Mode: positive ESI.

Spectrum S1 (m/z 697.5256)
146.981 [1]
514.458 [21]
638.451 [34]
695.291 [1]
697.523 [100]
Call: Lipid SM 32:1;O2 (C37H75N2O6P, [M+Na]+); chains and positions are not fixed. It comes off at 309 s.
Peak assignments: 514.458 = C32H61NNaO2+; 638.451 = C34H66NNaO6P+; 697.523 = precursor

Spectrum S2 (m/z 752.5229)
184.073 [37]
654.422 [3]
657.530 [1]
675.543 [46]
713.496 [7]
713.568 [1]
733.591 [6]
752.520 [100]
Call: phosphatidylcholine; PC 34:5; C42H74NO8P; [M+H]+. It comes off at 311 s.
Peak assignments: 184.073 = C5H15NO4P+; 713.496 = C39H72NO8P+•; 752.520 = precursor

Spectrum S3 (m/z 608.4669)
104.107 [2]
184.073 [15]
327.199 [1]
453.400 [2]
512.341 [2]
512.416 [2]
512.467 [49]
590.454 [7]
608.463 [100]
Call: LPC 24:0, C32H66NO7P, [M+H]+; lysophosphatidylcholine by its class-specific fragments. It comes off at 316 s.
Peak assignments: 184.073 = C5H15NO4P+; 512.467 = C31H62NO4+; 590.454 = C32H65NO6P+; 608.463 = precursor

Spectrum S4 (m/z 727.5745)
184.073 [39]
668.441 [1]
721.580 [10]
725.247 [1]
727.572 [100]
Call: Fragments are those of a sphingomyelin. Mass fits SM 36:3;O2, C41H79N2O6P, as [M+H]+. It comes off at 334 s.
Peak assignments: 184.073 = C5H15NO4P+; 727.572 = precursor

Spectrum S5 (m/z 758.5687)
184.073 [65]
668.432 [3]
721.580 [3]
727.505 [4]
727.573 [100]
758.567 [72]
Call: Level 3: PC 34:2 | C42H80NO8P | [M+H]+. Only the total of carbons and double bonds is known. It comes off at 334 s.
Peak assignments: 184.073 = C5H15NO4P+; 758.567 = precursor

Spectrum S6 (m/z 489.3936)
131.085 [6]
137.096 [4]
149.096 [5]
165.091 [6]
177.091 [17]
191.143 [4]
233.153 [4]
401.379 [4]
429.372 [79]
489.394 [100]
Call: Composition C31H53O4+; not identified further. It comes off at 346 s.
Peak assignments: 131.085 = C10H11+; 137.096 = C9H13O+; 149.096 = C10H13O+; 165.091 = C10H13O2+; 177.091 = C11H13O2+; 191.143 = C13H19O+; 233.153 = C15H21O2+; 401.379 = C28H49O+; 429.372 = C29H49O2+; 489.394 = precursor

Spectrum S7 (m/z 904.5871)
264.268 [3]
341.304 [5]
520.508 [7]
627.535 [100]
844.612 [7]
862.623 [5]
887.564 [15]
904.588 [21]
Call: phosphatidylinositol; PI 38:4; C47H83O13P; [M+NH4]+. It comes off at 356 s.
Peak assignments: 341.304 = C21H41O3+; 520.508 = C34H66NO2+; 627.535 = C41H71O4+; 887.564 = C47H84O13P+; 904.588 = precursor

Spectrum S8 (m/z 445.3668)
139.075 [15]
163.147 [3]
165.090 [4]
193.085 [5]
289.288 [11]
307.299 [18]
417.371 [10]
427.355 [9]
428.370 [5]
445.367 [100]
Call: Composition C29H49O3+; not identified further. It comes off at 359 s.
Peak assignments: 139.075 = C8H11O2+; 165.090 = C10H13O2+; 193.085 = C11H13O3+; 289.288 = C21H37+; 307.299 = C21H39O+; 417.371 = C28H49O2+; 445.367 = precursor

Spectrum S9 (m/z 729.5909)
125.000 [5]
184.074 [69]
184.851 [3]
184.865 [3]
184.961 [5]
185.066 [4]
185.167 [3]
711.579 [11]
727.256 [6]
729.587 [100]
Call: SM 36:2;O2, C41H81N2O6P, [M+H]+; sphingomyelin by its class-specific fragments. It comes off at 364 s.
Peak assignments: 125.000 = C2H6O4P+; 184.074 = C5H15NO4P+; 711.579 = C41H80N2O5P+; 729.587 = precursor

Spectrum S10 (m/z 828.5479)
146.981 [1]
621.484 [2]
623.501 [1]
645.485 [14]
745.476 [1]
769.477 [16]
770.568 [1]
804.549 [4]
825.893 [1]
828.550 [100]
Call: Ion C46H80NNaO8P+, likely [M+Na]+ of C46H80NO8P; structure open. Class: Glycerophospholipids. It comes off at 366 s.
Peak assignments: 769.477 = C43H71NaO8P+; 828.550 = precursor

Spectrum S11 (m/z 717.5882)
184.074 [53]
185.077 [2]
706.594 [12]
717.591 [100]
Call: Fragments are those of a sphingomyelin. Mass fits SM 35:1;O2, C40H81N2O6P, as [M+H]+. It comes off at 367 s.
Peak assignments: 184.074 = C5H15NO4P+; 717.591 = precursor

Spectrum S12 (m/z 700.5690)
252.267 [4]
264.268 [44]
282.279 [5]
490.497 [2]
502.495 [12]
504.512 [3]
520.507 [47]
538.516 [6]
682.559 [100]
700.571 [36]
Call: [M+H]+ of HexCer 18:1;O2/16:0, C40H77NO8 (rule-based lipid annotation). It comes off at 374 s.
Peak assignments: 264.268 = C18H34N+; 282.279 = C18H36NO+; 520.507 = C34H66NO2+; 682.559 = C40H76NO7+; 700.571 = precursor

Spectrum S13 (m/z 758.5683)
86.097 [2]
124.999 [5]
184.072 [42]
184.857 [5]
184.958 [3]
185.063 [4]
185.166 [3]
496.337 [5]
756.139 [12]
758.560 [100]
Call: Level 3: PC 34:2 | C42H80NO8P | [M+H]+. It comes off at 377 s.
Peak assignments: 86.097 = C5H12N+; 124.999 = C2H6O4P+; 184.072 = C9H12O4+•; 496.337 = C24H51NO7P+

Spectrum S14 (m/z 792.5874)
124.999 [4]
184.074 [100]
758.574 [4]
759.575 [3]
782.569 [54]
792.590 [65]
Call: [M+H]+ of PC O-38:6, C46H82NO7P (rule-based lipid annotation). Only the total of carbons and double bonds is known. It comes off at 378 s.
Peak assignments: 184.074 = C5H15NO4P+; 792.590 = precursor

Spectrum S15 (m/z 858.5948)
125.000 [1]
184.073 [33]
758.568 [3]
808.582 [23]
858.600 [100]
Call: phosphatidylcholine; PC 42:8; C50H84NO8P; [M+H]+. It comes off at 386 s.
Peak assignments: 184.073 = C5H15NO4P+; 808.582 = C46H83NO8P+; 858.600 = precursor

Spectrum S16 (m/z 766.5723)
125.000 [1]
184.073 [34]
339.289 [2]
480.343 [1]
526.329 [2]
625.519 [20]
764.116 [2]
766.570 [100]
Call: Level 3: PC O-36:5 | C44H80NO7P | [M+H]+. It comes off at 393 s.
Peak assignments: 184.073 = C5H15NO4P+; 339.289 = C21H39O3+; 526.329 = C28H49NO6P+; 766.570 = precursor

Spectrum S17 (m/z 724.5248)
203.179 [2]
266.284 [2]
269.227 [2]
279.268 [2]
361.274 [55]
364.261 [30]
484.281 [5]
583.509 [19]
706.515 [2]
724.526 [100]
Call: Composition C41H75NO7P+; not identified further. Class: Glycerophospholipids. It comes off at 402 s.
Peak assignments: 203.179 = C15H23+; 279.268 = C19H35O+; 361.274 = C23H37O3+; 364.261 = C18H39NO4P+; 484.281 = C25H43NO6P+; 583.509 = C39H67O3+; 724.526 = precursor

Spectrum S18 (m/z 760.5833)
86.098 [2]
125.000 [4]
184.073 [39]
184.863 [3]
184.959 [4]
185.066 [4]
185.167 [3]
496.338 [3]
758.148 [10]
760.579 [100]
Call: PC 34:1, C42H82NO8P, [M+H]+; phosphatidylcholine by its class-specific fragments. It comes off at 403 s.
Peak assignments: 125.000 = C2H6O4P+; 184.073 = C5H15NO4P+; 496.338 = C24H51NO7P+; 760.579 = precursor

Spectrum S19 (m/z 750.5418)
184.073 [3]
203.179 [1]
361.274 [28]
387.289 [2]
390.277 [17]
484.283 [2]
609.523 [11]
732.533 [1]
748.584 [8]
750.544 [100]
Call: Composition C43H77NO7P+; not identified further. Class: Glycerophospholipids. It comes off at 414 s.
Peak assignments: 184.073 = C5H15NO4P+; 361.274 = C23H37O3+; 387.289 = C25H39O3+; 484.283 = C25H43NO6P+; 609.523 = C41H69O3+; 732.533 = C43H75NO6P+; 750.544 = precursor

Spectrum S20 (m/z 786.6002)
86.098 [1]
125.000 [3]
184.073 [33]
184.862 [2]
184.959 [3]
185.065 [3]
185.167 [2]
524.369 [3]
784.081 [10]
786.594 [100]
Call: PC 36:2, C44H84NO8P, [M+H]+; phosphatidylcholine by its class-specific fragments. Sum composition; the individual chains are not resolved. It comes off at 414 s.
Peak assignments: 125.000 = C2H6O4P+; 184.073 = C5H15NO4P+; 524.369 = C26H55NO7P+; 786.594 = precursor

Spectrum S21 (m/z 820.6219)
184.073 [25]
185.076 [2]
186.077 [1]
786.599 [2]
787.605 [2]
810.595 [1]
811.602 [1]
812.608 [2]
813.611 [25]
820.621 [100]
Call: [M+H]+ of PC O-40:6, C48H86NO7P (rule-based lipid annotation). Only the total of carbons and double bonds is known. It comes off at 417 s.
Peak assignments: 184.073 = C5H15NO4P+; 820.621 = precursor

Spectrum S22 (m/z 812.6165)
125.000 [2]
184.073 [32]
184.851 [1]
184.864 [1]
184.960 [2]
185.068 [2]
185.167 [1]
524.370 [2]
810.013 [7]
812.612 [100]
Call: Level 3: PC 38:3 | C46H86NO8P | [M+H]+. It comes off at 429 s.
Peak assignments: 125.000 = C2H6O4P+; 184.073 = C5H15NO4P+; 524.370 = C26H55NO7P+; 812.612 = precursor

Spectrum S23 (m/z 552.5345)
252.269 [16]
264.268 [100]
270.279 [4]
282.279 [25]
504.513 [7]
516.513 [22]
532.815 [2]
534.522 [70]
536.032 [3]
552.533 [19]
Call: Head-group and chain ions give ceramide: Cer 18:1;O2/17:0, C35H69NO3, [M+H]+. Double-bond positions are not determined. It comes off at 431 s.
Peak assignments: 252.269 = C17H34N+; 264.268 = C18H34N+; 282.279 = C18H36NO+; 504.513 = C34H66NO+; 516.513 = C35H66NO+; 534.522 = C35H68NO2+; 552.533 = precursor

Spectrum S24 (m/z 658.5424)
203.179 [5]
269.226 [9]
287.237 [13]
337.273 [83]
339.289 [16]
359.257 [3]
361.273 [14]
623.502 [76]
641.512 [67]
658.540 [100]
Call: Level 3: DG 18:2_20:4 | C41H68O5 | [M+NH4]+. It comes off at 439 s.
Peak assignments: 203.179 = C15H23+; 269.226 = C20H29+; 287.237 = C20H31O+; 337.273 = C21H37O3+; 339.289 = C21H39O3+; 361.273 = C23H37O3+; 623.502 = C41H67O4+; 641.512 = C41H69O5+; 658.540 = precursor

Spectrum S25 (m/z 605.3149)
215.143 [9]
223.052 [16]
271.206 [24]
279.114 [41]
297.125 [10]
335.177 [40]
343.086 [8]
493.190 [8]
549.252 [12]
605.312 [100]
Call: C33H50O6P2, [M+H]+: Bis (2,4-di-tert-butylphenyl) pentaerythritol diphosphite or an isomer (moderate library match). CC(C)(C)c1ccc(OP2OCC3(CO2)COP(Oc2ccc(C(C)(C)C)cc2C(C)(C)C)OC3)c(C(C)(C)C)c1. It comes off at 440 s.
Peak assignments: 215.143 = C15H19O+; 223.052 = C11H12O3P+; 271.206 = C19H27O+; 279.114 = C15H20O3P+; 605.312 = precursor

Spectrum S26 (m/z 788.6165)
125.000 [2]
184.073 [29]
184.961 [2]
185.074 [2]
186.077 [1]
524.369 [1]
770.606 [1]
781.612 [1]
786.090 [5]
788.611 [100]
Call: Level 3: PC 36:1 | C44H86NO8P | [M+H]+. It comes off at 441 s.
Peak assignments: 125.000 = C2H6O4P+; 184.073 = C5H15NO4P+; 524.369 = C26H55NO7P+; 788.611 = precursor

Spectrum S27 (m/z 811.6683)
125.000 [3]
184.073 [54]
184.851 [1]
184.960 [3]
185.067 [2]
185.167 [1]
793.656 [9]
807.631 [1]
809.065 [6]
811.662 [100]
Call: sphingomyelin; SM 42:3;O2; C47H91N2O6P; [M+H]+. It comes off at 442 s.
Peak assignments: 125.000 = C2H6O4P+; 184.073 = C5H15NO4P+; 793.656 = C47H90N2O5P+; 811.662 = precursor

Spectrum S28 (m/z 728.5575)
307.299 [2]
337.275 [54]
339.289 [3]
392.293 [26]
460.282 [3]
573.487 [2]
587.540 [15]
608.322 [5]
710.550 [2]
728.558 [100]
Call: Composition C41H79NO7P+; not identified further. Class: Glycerophospholipids. It comes off at 443 s.
Peak assignments: 307.299 = C21H39O+; 337.275 = C21H37O3+; 339.289 = C21H39O3+; 460.282 = C23H43NO6P+; 587.540 = C39H71O3+; 728.558 = precursor

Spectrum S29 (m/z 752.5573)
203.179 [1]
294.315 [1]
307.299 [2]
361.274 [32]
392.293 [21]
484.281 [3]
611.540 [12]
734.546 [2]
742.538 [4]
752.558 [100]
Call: Lipid PE O-38:5 (C43H78NO7P, [M+H]+); chains and positions are not fixed. It comes off at 444 s.
Peak assignments: 307.299 = C21H39O+; 361.274 = C23H37O3+; 484.281 = C25H43NO6P+; 611.540 = C41H71O3+; 734.546 = C43H77NO6P+; 752.558 = precursor

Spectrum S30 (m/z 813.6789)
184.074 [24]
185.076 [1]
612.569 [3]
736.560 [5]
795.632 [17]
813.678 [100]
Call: Level 3: SM 42:2;O2 | C47H93N2O6P | [M+H]+. It comes off at 459 s.
Peak assignments: 184.074 = C5H15NO4P+; 813.678 = precursor

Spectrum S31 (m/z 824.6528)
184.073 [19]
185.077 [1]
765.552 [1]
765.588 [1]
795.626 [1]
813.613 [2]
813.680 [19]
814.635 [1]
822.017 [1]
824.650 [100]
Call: [M+H]+ of PC O-40:4, C48H90NO7P (rule-based lipid annotation). Only the total of carbons and double bonds is known. It comes off at 459 s.
Peak assignments: 184.073 = C5H15NO4P+; 824.650 = precursor

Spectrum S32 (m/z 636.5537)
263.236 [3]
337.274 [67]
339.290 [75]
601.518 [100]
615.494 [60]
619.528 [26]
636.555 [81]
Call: DG 18:1_18:2, C39H70O5, [M+NH4]+; diacylglycerol by its class-specific fragments. Double-bond positions are not determined. It comes off at 461 s.
Peak assignments: 337.274 = C21H37O3+; 339.290 = C21H39O3+; 601.518 = C39H69O4+; 619.528 = C39H71O5+; 636.555 = precursor

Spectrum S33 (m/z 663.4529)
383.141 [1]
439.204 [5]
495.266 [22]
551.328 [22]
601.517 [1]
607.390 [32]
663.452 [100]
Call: Level 2: Tris(2,4-di-tert-butylphenyl)phosphate | C42H63O4P | [M+H]+ | CC(C)(C)c1ccc(OP(=O)(Oc2ccc(C(C)(C)C)cc2C(C)(C)C)Oc2ccc(C(C)(C)C)cc2C(C)(C)C)c(C(C)(C)C)c1. Belongs to Organic phosphoric acids and derivatives. It comes off at 461 s.
Peak assignments: 383.141 = C22H24O4P+; 439.204 = C26H32O4P+; 495.266 = C30H40O4P+; 551.328 = C34H48O4P+; 607.390 = C38H56O4P+; 663.452 = precursor

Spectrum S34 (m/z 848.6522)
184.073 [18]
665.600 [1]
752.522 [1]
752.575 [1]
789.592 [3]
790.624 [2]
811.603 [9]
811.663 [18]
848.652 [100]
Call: Level 3: PC O-42:6 | C50H90NO7P | [M+H]+. Only the total of carbons and double bonds is known. It comes off at 463 s.
Peak assignments: 184.073 = C5H15NO4P+; 752.575 = C47H79NO4P+; 790.624 = C48H87O6P+•; 848.652 = precursor

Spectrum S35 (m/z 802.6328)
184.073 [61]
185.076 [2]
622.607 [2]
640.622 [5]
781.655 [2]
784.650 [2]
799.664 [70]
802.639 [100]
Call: Lipid: PC 37:1 (C45H88NO8P, [M+H]+). It comes off at 464 s.
Peak assignments: 184.073 = C5H15NO4P+; 640.622 = C40H82NO4+; 802.639 = precursor

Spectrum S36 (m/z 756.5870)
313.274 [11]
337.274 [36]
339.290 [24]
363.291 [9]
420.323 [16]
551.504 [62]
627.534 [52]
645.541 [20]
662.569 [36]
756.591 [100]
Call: Composition C43H83NO7P+; not identified further. Class: Glycerophospholipids. It comes off at 480 s.
Peak assignments: 313.274 = C19H37O3+; 337.274 = C21H37O3+; 339.290 = C21H39O3+; 363.291 = C23H39O3+; 420.323 = C22H47NO4P+; 551.504 = C35H67O4+; 627.534 = C41H71O4+; 645.541 = C41H74O3P+; 756.591 = precursor

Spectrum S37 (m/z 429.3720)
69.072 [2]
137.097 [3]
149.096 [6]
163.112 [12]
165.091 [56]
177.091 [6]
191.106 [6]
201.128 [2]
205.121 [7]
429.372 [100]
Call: Composition C29H49O2+; not identified further. Class: Prenol lipids. It comes off at 481 s.
Peak assignments: 137.097 = C9H13O+; 149.096 = C10H13O+; 163.112 = C11H15O+; 165.091 = C10H13O2+; 177.091 = C11H13O2+; 191.106 = C12H15O2+; 201.128 = C14H17O+; 429.372 = precursor

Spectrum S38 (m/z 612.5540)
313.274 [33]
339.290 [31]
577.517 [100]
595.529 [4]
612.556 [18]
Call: [M+NH4]+ of DG 16:0_18:1, C37H70O5 (rule-based lipid annotation). It comes off at 482 s.
Peak assignments: 313.274 = C19H37O3+; 339.290 = C21H39O3+; 577.517 = C37H69O4+; 595.529 = C37H71O5+; 612.556 = precursor

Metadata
Sample metadata: run type: pooled QC
Data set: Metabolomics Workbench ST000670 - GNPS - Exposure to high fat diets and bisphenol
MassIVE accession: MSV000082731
